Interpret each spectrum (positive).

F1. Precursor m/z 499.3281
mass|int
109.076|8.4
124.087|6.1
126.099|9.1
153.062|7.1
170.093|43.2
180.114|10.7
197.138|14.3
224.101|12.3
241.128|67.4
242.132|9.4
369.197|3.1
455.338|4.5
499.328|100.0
No confident match or formula. Elutes at 360 s.

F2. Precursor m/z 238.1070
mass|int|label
91.055|2.2|
103.053|11.6|C8H7+
107.049|2.1|C7H7O+
120.080|100.0|C8H10N+ phenylalanine immonium
121.084|10.8|
Level 2: N-lactoyl-phenylalanine | C12H15NO4 | [M+H]+ | CC(O)C(=O)NC(Cc1ccccc1)C(=O)O. (Carboxylic acids and derivatives). Elutes at 219 s.

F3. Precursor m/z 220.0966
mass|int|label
79.055|11.2|C6H7+
91.054|13.2|C7H7+
95.049|2.0|
103.055|37.1|C8H7+
104.056|4.1|
105.048|9.2|
105.070|100.0|C8H9+
106.073|7.2|
107.049|14.9|C7H7O+
117.068|4.6|
120.081|7.4|C8H10N+
128.062|8.7|
129.069|24.0|C10H9+ loss of C2H5NO3
130.066|10.0|C9H8N+ loss of C3H6O3
131.049|4.6|C9H7O+ loss of C3H7NO2
144.081|7.5|C10H10N+ loss of C2H4O3
145.086|3.0|
146.097|11.5|C10H12N+ loss of C2H2O3
155.059|6.0|
156.080|26.4|C11H10N+ loss of CH2O2 + H2O
157.066|2.4|
172.075|2.4|
174.091|26.0|C11H12NO+ loss of CH2O2
175.093|3.2|
220.099|3.0|C12H14NO3+ (precursor)
Composition C12H14NO3+; not identified further. Likely class: Carboxylic acids and derivatives. (p = 0.99). Elutes at 216 s.

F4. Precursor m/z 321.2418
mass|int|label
95.085|5.9|C7H11+
109.065|5.8|C7H9O+
109.102|9.8|C8H13+
111.079|4.7|C7H11O+
121.102|5.0|
123.080|7.9|C8H11O+
123.117|4.5|C9H15+
135.081|25.7|C9H11O+
135.119|4.4|
136.086|10.9|
137.095|10.7|C9H13O+
149.095|12.0|C10H13O+
150.100|4.5|
151.111|26.9|C10H15O+
163.114|4.8|
261.214|4.6|
275.236|7.4|C19H31O+ loss of CH2O2
303.229|6.7|
321.242|100.0|C20H33O3+ (precursor)
Composition C20H33O3+; not identified further. (p = 1.00). Elutes at 486 s.

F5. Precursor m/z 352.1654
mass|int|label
103.055|8.9|C8H7+
118.063|4.6|
120.080|100.0|C8H10N+ phenylalanine immonium
121.084|8.2|
137.041|4.7|
146.058|25.8|
159.093|6.6|
188.070|65.8|C11H10NO2+
189.071|4.7|
205.096|10.2|C11H13N2O2+
Level 2: H-phe-trp-oh | C20H21N3O3 | [M+H]+ | NC(Cc1ccccc1)C(=O)NC(Cc1c[nH]c2ccccc12)C(=O)O. Compound class: Organic acids and derivatives / Carboxylic acids and derivatives. Elutes at 229 s.

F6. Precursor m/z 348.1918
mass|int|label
70.067|25.3|
86.098|4.1|
97.075|3.1|
120.081|100.0|C8H10N+
121.083|7.3|
129.103|4.7|
187.145|5.2|C9H19N2O2+
217.133|38.8|C13H17N2O+
218.135|4.3|
245.128|6.6|C14H17N2O2+
251.139|24.0|C13H19N2O3+ loss of C5H7NO
C18H26N3O4+; most likely C18H25N3O4 as [M+H]+. No structure assigned. (p = 0.99). Elutes at 211 s.

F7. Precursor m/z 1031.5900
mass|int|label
337.252|10.2|
338.256|2.2|
462.267|100.0|
463.271|27.6|
464.268|7.4|C22H42NO7S+
480.278|52.1|
481.282|14.8|
482.279|4.2|C22H44NO8S+
498.288|35.4|
499.291|10.8|
500.289|2.9|
516.299|13.8|
517.302|3.5|
1031.591|7.4|C52H91N2O14S2+ (precursor)
Composition C52H91N2O14S2+; not identified further. Likely class: Steroids and steroid derivatives. (p = 1.00). Elutes at 295 s.

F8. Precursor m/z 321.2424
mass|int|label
83.086|3.6|C6H11+
93.068|7.0|
95.087|3.9|
105.069|3.4|C8H9+
107.085|9.3|C8H11+
109.065|4.5|C7H9O+
109.100|6.7|C8H13+
111.083|4.9|
119.085|7.7|C9H11+
121.102|6.9|
123.081|11.9|C8H11O+
123.119|3.8|
133.100|5.7|
135.079|19.2|C9H11O+
135.116|3.6|C10H15+
136.086|4.1|
137.097|9.7|
145.104|5.1|
147.117|4.3|C11H15+
149.094|8.3|
150.104|4.0|C10H14O+•
151.111|31.1|C10H15O+
152.116|4.3|
261.220|5.0|C18H29O+ loss of C2H4O2
275.235|4.7|C19H31O+ loss of CH2O2
303.231|11.7|C20H31O2+ loss of H2O
304.233|3.6|
321.242|100.0|C20H33O3+ (precursor)
C20H33O3+; most likely C20H32O3 as [M+H]+. No structure assigned. (p = 0.74). Elutes at 431 s.

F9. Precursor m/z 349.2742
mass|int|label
81.070|3.3|
93.071|3.4|
95.086|8.0|C7H11+
107.085|6.1|C8H11+
109.065|9.8|C7H9O+
119.084|4.3|
121.101|7.5|C9H13+
123.080|98.0|C8H11O+
123.115|3.4|
124.085|5.4|
133.101|8.2|C10H13+
135.081|9.7|C9H11O+
135.116|6.5|C10H15+
137.096|7.8|C9H13O+
145.100|4.3|C11H13+
147.116|3.5|
149.133|4.6|C11H17+
159.117|4.1|C12H15+
165.128|3.6|
179.142|58.3|C12H19O+
180.147|6.0|
249.186|3.4|
275.199|5.9|C18H27O2+ loss of C4H10O
293.211|100.0|C18H29O3+ loss of C4H8
294.214|21.1|
307.231|4.5|
331.261|6.4|C22H35O2+ loss of H2O
349.274|83.5|C22H37O3+ (precursor)
Composition C22H37O3+; not identified further. (p = 0.99). Elutes at 464 s.

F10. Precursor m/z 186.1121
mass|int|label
70.029|6.5|C3H4NO+
72.045|5.8|C3H6NO+
73.030|2.3|
80.051|21.1|
82.067|2.6|
84.045|19.6|C4H6NO+
84.080|5.3|C5H10N+
93.071|4.8|
96.041|3.1|
97.056|2.4|
98.060|20.1|C5H8NO+ loss of C4H8O2
105.071|4.7|
107.073|7.0|
110.059|6.4|C6H8NO+ loss of C3H8O2
112.112|2.3|
122.096|43.6|C8H12N+ loss of CH2O2 + H2O
124.076|2.5|
125.084|2.4|
140.076|2.2|
140.107|100.0|C8H14NO+ loss of CH2O2
141.109|10.3|
186.113|12.1|C9H16NO3+ (precursor)
C9H16NO3+; most likely C9H15NO3 as [M+H]+. No structure assigned. (p = 0.87). Elutes at 203 s.

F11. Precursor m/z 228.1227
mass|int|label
84.045|5.1|
98.060|21.1|C5H8NO+
99.065|3.5|
108.044|13.7|C6H6NO+
114.053|6.5|
122.061|11.4|
122.096|9.0|C8H12N+
126.055|85.8|C6H8NO2+
127.054|4.6|C10H7+
138.054|12.8|C7H8NO2+ loss of C4H10O2
138.090|3.7|
139.062|11.9|C7H9NO2+•
140.070|52.1|C7H10NO2+ loss of C4H8O2
140.105|10.6|
141.071|3.3|
142.050|3.4|
164.108|7.4|
182.118|100.0|C10H16NO2+ loss of CH2O2
183.121|8.0|
C11H18NO4+; most likely C11H17NO4 as [M+H]+. No structure assigned. Likely class: Carboxylic acids and derivatives. (p = 0.99). Elutes at 243 s.

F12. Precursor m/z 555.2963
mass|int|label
184.074|5.9|
439.321|11.9|
440.314|4.8|
457.330|32.8|C27H46NaO4+ loss of H2O4S
458.328|7.3|
459.345|3.0|
475.341|100.0|C27H48NaO5+ loss of SO3
476.261|3.3|
476.343|30.6|
477.349|8.2|
C27H48NaO8S+; most likely C27H48O8S as [M+Na]+. No structure assigned. Likely class: Steroids and steroid derivatives. (p = 0.99). Elutes at 326 s.

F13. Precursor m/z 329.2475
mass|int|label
91.055|31.9|C7H7+
93.070|40.8|C7H9+
95.086|27.5|C7H11+
105.070|56.5|C8H9+
107.085|41.1|C8H11+
109.101|22.6|C8H13+
117.070|53.5|C9H9+
119.085|68.7|C9H11+
121.101|61.8|C9H13+
131.084|80.1|
133.100|80.9|C10H13+
135.116|34.6|C10H15+
143.086|35.9|
145.101|97.3|C11H13+
147.116|63.0|C11H15+
157.102|25.5|C12H13+
159.117|55.0|C12H15+
161.133|42.3|C12H17+
163.148|21.3|C12H19+
171.115|34.6|
173.132|43.1|C13H17+
175.148|36.8|C13H19+
185.133|28.6|C14H17+
187.148|34.0|C14H19+
201.163|26.2|C15H21+
215.179|27.2|C16H23+
247.169|22.0|C16H23O2+ loss of C6H10
329.246|100.0|C22H33O2+ (precursor)
Composition C22H33O2+; not identified further. Likely class: Fatty Acyls. (p = 1.00). Elutes at 505 s.

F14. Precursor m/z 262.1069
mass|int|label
91.055|49.7|C7H7+
92.057|2.9|
103.053|5.5|
112.039|5.5|C5H6NO2+
117.069|11.8|C9H9+
128.063|5.0|
129.069|8.9|C10H9+
130.066|6.0|
131.075|4.5|
132.080|5.8|C9H10N+
138.053|12.6|
143.085|4.5|C11H11+
144.083|7.2|
146.096|4.7|C10H12N+
153.070|3.0|
154.062|6.2|
155.072|6.6|
156.080|29.5|C11H10N+
157.083|3.1|
170.096|20.7|C12H12N+ loss of C2H4O4
172.074|20.4|C11H10NO+ loss of C3H6O3
173.083|24.2|C11H11NO+•
174.091|20.0|C11H12NO+ loss of C3H4O3
180.077|2.7|
188.108|3.1|
198.092|17.1|C13H12NO+ loss of CH2O2 + H2O
216.101|100.0|C13H14NO2+ loss of CH2O2
217.106|10.5|
C14H16NO4+; most likely C14H15NO4 as [M+H]+. No structure assigned. (p = 0.91). Elutes at 255 s.

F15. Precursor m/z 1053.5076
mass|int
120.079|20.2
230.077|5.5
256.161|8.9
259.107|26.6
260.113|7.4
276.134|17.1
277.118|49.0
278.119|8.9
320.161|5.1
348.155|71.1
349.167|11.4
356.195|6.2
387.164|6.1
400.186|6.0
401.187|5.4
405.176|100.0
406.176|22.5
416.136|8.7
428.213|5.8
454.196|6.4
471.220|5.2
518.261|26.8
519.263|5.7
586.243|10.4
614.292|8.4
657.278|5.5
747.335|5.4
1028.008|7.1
Unknown. Elutes at 304 s.

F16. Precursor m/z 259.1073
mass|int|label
84.045|4.5|C4H6NO+
91.053|3.1|
117.069|4.3|C9H9+
118.066|25.0|C8H8N+
119.067|3.4|
127.053|2.6|
130.065|100.0|C9H8N+
131.068|12.0|
132.082|4.4|
133.085|2.8|
142.068|2.9|
143.072|8.3|
144.080|38.8|C10H10N+
146.059|68.1|C9H8NO+
147.051|3.3|
155.061|3.4|
159.091|3.9|
168.080|6.3|C12H10N+ loss of C2H5NO3
169.076|5.0|C11H9N2+ loss of C3H6O3
170.061|12.2|
188.068|20.7|
195.091|3.0|
C14H15N2O3+; most likely C14H14N2O3 as [M+H]+. No structure assigned. (p = 0.96). Elutes at 227 s.

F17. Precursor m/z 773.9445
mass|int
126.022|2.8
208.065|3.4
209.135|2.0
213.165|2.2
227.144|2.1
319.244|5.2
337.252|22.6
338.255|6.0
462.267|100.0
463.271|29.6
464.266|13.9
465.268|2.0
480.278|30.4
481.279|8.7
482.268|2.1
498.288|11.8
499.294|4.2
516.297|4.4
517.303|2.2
No annotation. Elutes at 295 s.

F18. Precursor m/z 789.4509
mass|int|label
120.080|35.2|C8H10N+
143.115|10.4|
167.081|14.1|C8H11N2O2+
171.115|25.3|
185.091|31.9|C8H13N2O3+
269.126|9.7|C12H13N8+
270.182|11.6|C13H24N3O3+
280.165|20.5|C14H22N3O3+
298.176|52.5|
299.178|15.8|
314.147|10.1|
318.182|13.8|C17H24N3O3+
332.165|11.5|
354.209|9.9|C11H28N7O6+
369.246|13.0|
397.244|31.0|
427.234|13.5|
472.279|100.0|C26H38N3O5+
473.280|18.3|
484.258|10.2|C18H38N5O10+
502.264|9.5|
516.322|10.5|
597.339|22.8|
615.351|21.5|
616.356|13.6|
619.343|30.8|
714.416|15.8|C36H56N7O8+ loss of C2H5NO2
789.447|29.3|C38H61N8O10+ (precursor)
C38H61N8O10+; most likely C38H60N8O10 as [M+H]+. No structure assigned. Likely class: Polypeptides. (p = 0.95). Elutes at 258 s.

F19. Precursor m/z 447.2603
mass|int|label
70.066|28.2|
72.082|7.5|
86.096|3.0|
98.059|3.9|
120.081|65.8|C8H10N+
121.082|5.3|
169.133|100.0|C9H17N2O+
170.138|14.8|
197.129|51.7|C10H17N2O2+
198.132|4.7|
201.141|3.2|
203.141|21.4|C12H17N3+•
204.141|4.1|
217.134|53.0|C13H17N2O+
218.139|5.4|
245.127|40.6|C14H17N2O2+
246.130|8.2|
300.193|46.4|
301.199|8.9|
344.193|4.8|
447.263|9.5|C23H35N4O5+ (precursor)
C23H35N4O5+; most likely C23H34N4O5 as [M+H]+. No structure assigned. (p = 0.94). Elutes at 242 s.

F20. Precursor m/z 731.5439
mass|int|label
184.073|25.4|C9H12O4+•
341.179|13.9|
347.199|3.6|
359.191|2.8|
377.266|100.0|
378.269|28.1|
379.271|4.0|
Composition C42H76NaO8+; not identified further. (p = 0.94). Elutes at 490 s.

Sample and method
Source given for the study: food metagenome
Acquired on: maXis
Extract: ethanol-water (19:1)
Method: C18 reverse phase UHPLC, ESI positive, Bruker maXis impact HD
Material: Trout_raw
Setting: solid material, frozen
Study: GFOP - Food - Beverage - Data set 1
Tags: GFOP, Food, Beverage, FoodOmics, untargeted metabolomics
